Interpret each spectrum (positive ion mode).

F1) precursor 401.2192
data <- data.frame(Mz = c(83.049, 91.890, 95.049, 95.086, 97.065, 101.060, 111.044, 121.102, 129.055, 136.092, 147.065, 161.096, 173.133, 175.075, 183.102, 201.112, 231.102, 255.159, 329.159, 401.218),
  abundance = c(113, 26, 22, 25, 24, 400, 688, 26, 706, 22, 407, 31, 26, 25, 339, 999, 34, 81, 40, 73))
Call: Ion formula C20H33O8+; adduct and structure open. RT 0.1 min.
Assigned peaks: 83.049 C5H7O+; 101.060 C5H9O2+; 111.044 C6H7O2+; 129.055 C6H9O3+; 147.065 C6H11O4+; 183.102 C10H15O3+; 201.112 C10H17O4+; 255.159 C14H23O4+; 401.218 C20H33O8+ precursor

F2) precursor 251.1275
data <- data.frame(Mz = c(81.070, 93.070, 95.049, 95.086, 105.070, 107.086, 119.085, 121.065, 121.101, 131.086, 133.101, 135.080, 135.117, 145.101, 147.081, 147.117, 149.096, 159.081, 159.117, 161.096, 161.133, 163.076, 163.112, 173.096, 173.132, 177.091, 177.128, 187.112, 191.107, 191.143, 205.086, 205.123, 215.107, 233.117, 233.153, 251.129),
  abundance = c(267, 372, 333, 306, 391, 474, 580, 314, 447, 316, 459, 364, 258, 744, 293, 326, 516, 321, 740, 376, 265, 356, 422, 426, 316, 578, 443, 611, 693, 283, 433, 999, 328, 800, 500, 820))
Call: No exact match. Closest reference: Eremofortin B, CC(C)=C1CC2(C)C(=CC1=O)C1OC1C(O)C2C ([M+H]+ 249.1485), shifted by +1.9793 (+O -CH2). Ion C14H19O4+, neutral C14H18O4. The scaffold is a hypothesis. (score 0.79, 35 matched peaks). RT 0.1 min.
Assigned peaks: 93.070 C7H9+; 95.049 C6H7O+; 95.086 C7H11+; 105.070 C8H9+; 107.086 C8H11+; 119.085 C9H11+; 121.065 C8H9O+; 121.101 C9H13+; 131.086 C10H11+; 133.101 C10H13+; 135.080 C9H11O+; 135.117 C10H15+; 145.101 C11H13+; 147.081 C10H11O+; 147.117 C11H15+; 149.096 C10H13O+; 159.081 C11H11O+ (C3H8O3 lost); 159.117 C12H15+ (C2H4O4 lost); 161.096 C11H13O+ (C3H6O3 lost); 161.133 C12H17+ (C2H2O4 lost); 163.076 C10H11O2+ (C4H8O2 lost); 163.112 C11H15O+ (C3H4O3 lost); 173.096 C12H13O+ (C2H6O3 lost); 173.132 C13H17+ (CH2O4 lost); 177.091 C11H13O2+ (C3H6O2 lost); 177.128 C12H17O+ (C2H2O3 lost); 187.112 C13H15O+ (CH2O2 + H2O lost); 191.107 C12H15O2+ (C2H4O2 lost); 205.123 C13H17O2+ (CH2O2 lost); 215.107 C14H15O2+ (2 H2O lost); 233.117 C14H17O3+ (H2O lost); 251.129 C14H19O4+ precursor

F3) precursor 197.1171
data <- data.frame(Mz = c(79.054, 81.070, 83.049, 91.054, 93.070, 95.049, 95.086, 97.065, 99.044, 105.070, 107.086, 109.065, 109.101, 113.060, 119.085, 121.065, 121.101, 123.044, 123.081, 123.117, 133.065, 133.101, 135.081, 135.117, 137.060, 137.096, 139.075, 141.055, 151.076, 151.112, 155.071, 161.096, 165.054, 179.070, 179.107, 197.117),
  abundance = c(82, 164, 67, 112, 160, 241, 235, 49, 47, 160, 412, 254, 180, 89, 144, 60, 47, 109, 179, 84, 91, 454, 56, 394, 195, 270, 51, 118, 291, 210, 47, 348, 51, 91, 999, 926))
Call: C11H16O3, [M+H]+: Loliolide or an isomer (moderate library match). CC1(C)CC(O)CC2(C)OC(=O)C=C12. (Benzofurans). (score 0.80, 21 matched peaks). RT 0.1 min.
Assigned peaks: 79.054 C6H7+; 81.070 C6H9+; 83.049 C5H7O+; 91.054 C7H7+; 93.070 C7H9+; 95.049 C6H7O+; 95.086 C7H11+; 99.044 C5H7O2+ (C6H10O lost); 105.070 C8H9+ (C3H8O3 lost); 107.086 C8H11+ (C3H6O3 lost); 109.065 C7H9O+ (C4H8O2 lost); 109.101 C8H13+ (C3H4O3 lost); 113.060 C6H9O2+ (C5H8O lost); 119.085 C9H11+ (C2H6O3 lost); 121.065 C8H9O+ (C3H8O2 lost); 123.044 C7H7O2+ (C4H10O lost); 123.081 C8H11O+ (C3H6O2 lost); 123.117 C9H15+ (C2H2O3 lost); 133.101 C10H13+ (CH2O2 + H2O lost); 135.081 C9H11O+ (C2H6O2 lost); 135.117 C10H15+ (CH2O3 lost); 137.060 C8H9O2+ (C3H8O lost); 137.096 C9H13O+ (C2H4O2 lost); 151.076 C9H11O2+ (C2H6O lost); 151.112 C10H15O+ (CH2O2 lost); 161.096 C11H13O+ (2 H2O lost); 179.107 C11H15O2+ (H2O lost); 197.117 C11H17O3+ precursor

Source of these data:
Mass spectrometer: Q Exactive
Study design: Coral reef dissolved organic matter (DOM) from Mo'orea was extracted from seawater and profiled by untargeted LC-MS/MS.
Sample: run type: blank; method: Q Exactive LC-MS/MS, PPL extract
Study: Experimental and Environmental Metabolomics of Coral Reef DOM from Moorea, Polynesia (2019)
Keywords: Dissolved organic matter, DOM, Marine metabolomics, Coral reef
